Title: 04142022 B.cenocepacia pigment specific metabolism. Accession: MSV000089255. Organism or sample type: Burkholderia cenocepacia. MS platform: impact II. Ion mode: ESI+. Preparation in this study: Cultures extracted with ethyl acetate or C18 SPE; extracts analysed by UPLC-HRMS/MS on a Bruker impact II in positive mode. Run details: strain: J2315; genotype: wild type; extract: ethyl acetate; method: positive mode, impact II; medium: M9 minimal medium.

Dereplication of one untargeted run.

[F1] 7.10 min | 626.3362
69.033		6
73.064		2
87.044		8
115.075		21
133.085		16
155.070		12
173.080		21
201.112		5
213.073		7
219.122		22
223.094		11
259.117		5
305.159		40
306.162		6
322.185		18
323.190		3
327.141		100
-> Ion C28H52NO14+, likely [2M+NH4]+ of C14H24O7; structure open. Class: Carboxylic acids and derivatives. This ion alone may not settle the call.
Peak assignments: 69.033 C4H5O+ | 87.044 C4H7O2+ | 115.075 C6H11O2+ | 133.085 C6H13O3+ | 155.070 C8H11O3+ | 173.080 C8H13O4+ | 201.112 C10H17O4+ | 219.122 C10H19O5+ | 259.117 C12H19O6+ | 305.159 C14H25O7+ | 322.185 C14H28NO7+ | 327.141 C16H23O7+

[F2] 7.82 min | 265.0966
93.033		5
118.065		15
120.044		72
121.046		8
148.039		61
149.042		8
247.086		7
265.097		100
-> Ion C16H13N2O2+, likely [M+H]+ of C16H12N2O2; structure open.
Peak assignments: 93.033 C6H5O+ | 118.065 C8H8N+ | 120.044 C7H6NO+ | 148.039 C8H6NO2+ | 247.086 C16H11N2O+ loss of H2O | 265.097 C16H13N2O2+ (precursor)
Candidates for C16H12N2O2 [M+H]+, with the chance of each: O=C1Nc2ccccc2C(=O)N2c3ccccc3CC12: 0.45 | 2-hydroxy-2-(1H-indol-3-yl)-1H-indol-3-one, O=C1c2ccccc2NC1(O)c1c[nH]c2ccccc12: 0.04 | other: 0.51

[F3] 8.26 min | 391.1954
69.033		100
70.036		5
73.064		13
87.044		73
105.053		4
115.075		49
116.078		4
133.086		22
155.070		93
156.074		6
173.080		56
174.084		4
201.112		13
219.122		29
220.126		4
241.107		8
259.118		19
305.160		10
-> Ion formula C18H31O9+; adduct and structure open. This ion alone may not settle the call.
Peak assignments: 69.033 C4H5O+ | 73.064 C4H9O+ | 87.044 C4H7O2+ | 105.053 C4H9O3+ | 115.075 C6H11O2+ | 133.086 C6H13O3+ | 155.070 C8H11O3+ | 173.080 C8H13O4+ | 201.112 C10H17O4+ | 219.122 C10H19O5+ | 241.107 C12H17O5+ | 259.118 C12H19O6+ | 305.160 C14H25O7+ loss of C4H6O2

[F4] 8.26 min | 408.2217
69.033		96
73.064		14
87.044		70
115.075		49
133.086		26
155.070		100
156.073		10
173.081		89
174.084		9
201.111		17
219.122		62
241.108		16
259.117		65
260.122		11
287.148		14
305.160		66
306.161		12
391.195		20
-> Ion C18H34NO9+, likely [M+NH4]+ of C18H30O9; structure open. Class: Carboxylic acids and derivatives.
Peak assignments: 69.033 C4H5O+ | 73.064 C4H9O+ | 87.044 C4H7O2+ | 115.075 C6H11O2+ | 133.086 C6H13O3+ | 155.070 C8H11O3+ | 173.081 C8H13O4+ | 201.111 C10H17O4+ | 219.122 C10H19O5+ | 259.117 C12H19O6+ | 287.148 C14H23O6+ | 305.160 C14H25O7+ | 391.195 C18H31O9+ loss of NH3
Candidates for C18H30O9 [M+NH4]+, with the chance of each: CCOC(=O)CC(C)OC(=O)CC(C)OC(=O)CC(C)OC(=O)CC(C)O (in silico): 0.21 | other: 0.79

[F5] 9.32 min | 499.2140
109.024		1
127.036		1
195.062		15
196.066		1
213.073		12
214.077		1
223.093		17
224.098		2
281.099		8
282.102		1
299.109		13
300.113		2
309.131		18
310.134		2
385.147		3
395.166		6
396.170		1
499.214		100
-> Ion C22H36NaO11+, likely [M+Na]+ of C22H36O11; structure open. Class: Carboxylic acids and derivatives.
Peak assignments: 109.024 C4H6NaO2+ | 127.036 C4H8NaO3+ | 195.062 C8H12NaO4+ | 213.073 C8H14NaO5+ | 223.093 C10H16NaO4+ | 281.099 C12H18NaO6+ | 299.109 C12H20NaO7+ | 499.214 C22H36NaO11+ (precursor)
Candidates for C22H36O11 [M+Na]+, with the chance of each: CCOC(=O)CC(C)OC(=O)CC(C)OC(=O)CC(C)OC(=O)CC(C)OC(=O)CC(C)O (in silico): 0.20 | other: 0.80

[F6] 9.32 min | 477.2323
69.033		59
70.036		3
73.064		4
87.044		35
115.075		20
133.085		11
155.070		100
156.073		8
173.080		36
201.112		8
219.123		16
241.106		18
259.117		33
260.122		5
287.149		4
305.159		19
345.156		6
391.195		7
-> Ion C22H37O11+, likely [M+H]+ of C22H36O11; structure open. Class: Carboxylic acids and derivatives.
Peak assignments: 69.033 C4H5O+ | 73.064 C4H9O+ | 87.044 C4H7O2+ | 115.075 C6H11O2+ | 133.085 C6H13O3+ | 155.070 C8H11O3+ | 173.080 C8H13O4+ | 201.112 C10H17O4+ | 219.123 C10H19O5+ | 241.106 C12H17O5+ | 259.117 C12H19O6+ | 287.149 C14H23O6+ | 305.159 C14H25O7+ | 345.156 C16H25O8+ | 391.195 C18H31O9+ loss of C4H6O2
Candidates for C22H36O11 [M+H]+, with the chance of each: CCOC(=O)CC(C)OC(=O)CC(C)OC(=O)CC(C)OC(=O)CC(C)OC(=O)CC(C)O (in silico): 0.18 | other: 0.82

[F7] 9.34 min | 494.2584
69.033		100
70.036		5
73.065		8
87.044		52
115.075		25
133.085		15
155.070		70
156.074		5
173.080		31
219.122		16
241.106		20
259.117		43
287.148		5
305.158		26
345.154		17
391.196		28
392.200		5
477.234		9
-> Ion formula C22H40NO11+; adduct and structure open. This ion alone may not settle the call.
Peak assignments: 69.033 C4H5O+ | 73.065 C4H9O+ | 87.044 C4H7O2+ | 115.075 C6H11O2+ | 133.085 C6H13O3+ | 155.070 C8H11O3+ | 173.080 C8H13O4+ | 219.122 C10H19O5+ | 241.106 C12H17O5+ | 259.117 C12H19O6+ | 287.148 C14H23O6+ | 305.158 C14H25O7+ | 345.154 C16H25O8+ | 391.196 C18H31O9+ | 477.234 C22H37O11+ loss of NH3

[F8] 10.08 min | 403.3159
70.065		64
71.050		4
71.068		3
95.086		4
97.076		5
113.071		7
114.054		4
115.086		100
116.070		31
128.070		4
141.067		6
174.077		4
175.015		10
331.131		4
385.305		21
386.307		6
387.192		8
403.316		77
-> Ion C21H43N2O5+, likely [M+H]+ of C21H42N2O5; structure open. Class: Carboxylic acids and derivatives.
Peak assignments: 70.065 C4H8N+ | 95.086 C7H11+ | 97.076 C5H9N2+ | 113.071 C5H9N2O+ | 115.086 C5H11N2O+ | 116.070 C5H10NO2+ | 128.070 C6H10NO2+ | 385.305 C21H41N2O4+ loss of H2O | 403.316 C21H43N2O5+ (precursor)
Candidates for C21H42N2O5 [M+H]+, with the chance of each: CCCCCCCCCCCCCC(O)C(O)C(=O)NC(CCCN)C(=O)O (in silico): 0.13 | NCCCC(NC(=O)CC(O)CCCCCCCCCCCCCO)C(=O)O (in silico): 0.07 | other: 0.80

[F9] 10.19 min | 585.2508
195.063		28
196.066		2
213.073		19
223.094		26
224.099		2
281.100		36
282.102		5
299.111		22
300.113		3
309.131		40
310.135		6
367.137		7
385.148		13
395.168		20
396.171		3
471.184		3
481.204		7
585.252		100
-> Ion C26H42NaO13+, likely [M+Na]+ of C26H42O13; structure open. Class: Carboxylic acids and derivatives.
Peak assignments: 195.063 C8H12NaO4+ | 213.073 C8H14NaO5+ | 223.094 C10H16NaO4+ | 585.252 C26H42NaO13+ (precursor)
Candidates for C26H42O13 [M+Na]+, with the chance of each: CCOC(=O)CC(C)OC(=O)CC(C)OC(=O)CC(C)OC(=O)CC(C)OC(=O)CC(C)OC(=O)CC(C)O (in silico): 0.15 | other: 0.85

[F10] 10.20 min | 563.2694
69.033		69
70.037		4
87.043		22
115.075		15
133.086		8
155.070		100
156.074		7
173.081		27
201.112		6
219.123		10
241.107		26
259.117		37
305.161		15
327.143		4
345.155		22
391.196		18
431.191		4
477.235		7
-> Ion C26H43O13+, likely [M+H]+ of C26H42O13; structure open. Class: Carboxylic acids and derivatives. This ion alone may not settle the call.
Peak assignments: 69.033 C4H5O+ | 87.043 C4H7O2+ | 115.075 C6H11O2+ | 133.086 C6H13O3+ | 155.070 C8H11O3+ | 173.081 C8H13O4+ | 201.112 C10H17O4+ | 219.123 C10H19O5+ | 241.107 C12H17O5+ | 259.117 C12H19O6+ | 327.143 C16H23O7+ | 345.155 C16H25O8+ | 391.196 C18H31O9+ | 431.191 C20H31O10+ | 477.235 C22H37O11+ loss of C4H6O2

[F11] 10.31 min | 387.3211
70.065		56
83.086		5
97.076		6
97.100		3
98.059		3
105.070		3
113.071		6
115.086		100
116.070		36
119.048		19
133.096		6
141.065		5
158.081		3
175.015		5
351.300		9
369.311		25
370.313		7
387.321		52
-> Formula C21H42N2O4, ion [M+H]+. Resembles 3-hydroxyhexadecanoyl ornithine (CCCCCCCCCCCCCC(O)CC(=O)NC(CCCN)C(=O)O) but not peak for peak; possibly an isomer. Branching and double-bond position are not determined by this spectrum.
Peak assignments: 70.065 C4H8N+ | 83.086 C6H11+ | 97.100 C7H13+ | 98.059 C5H8NO+ | 113.071 C5H9N2O+ | 115.086 C5H11N2O+ | 116.070 C5H10NO2+ | 133.096 C5H13N2O2+ | 351.300 C21H39N2O2+ loss of 2 H2O | 369.311 C21H41N2O3+ loss of H2O | 387.321 C21H43N2O4+ (precursor)

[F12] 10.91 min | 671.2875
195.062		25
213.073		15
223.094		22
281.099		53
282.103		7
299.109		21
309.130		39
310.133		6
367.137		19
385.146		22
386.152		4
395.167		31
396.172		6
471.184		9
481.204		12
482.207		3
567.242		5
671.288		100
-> Ion C30H48NaO15+, likely [M+Na]+ of C30H48O15; structure open. Class: Carboxylic acids and derivatives.
Peak assignments: 195.062 C8H12NaO4+ | 213.073 C8H14NaO5+ | 223.094 C10H16NaO4+ | 299.109 C12H20NaO7+ | 671.288 C30H48NaO15+ (precursor)
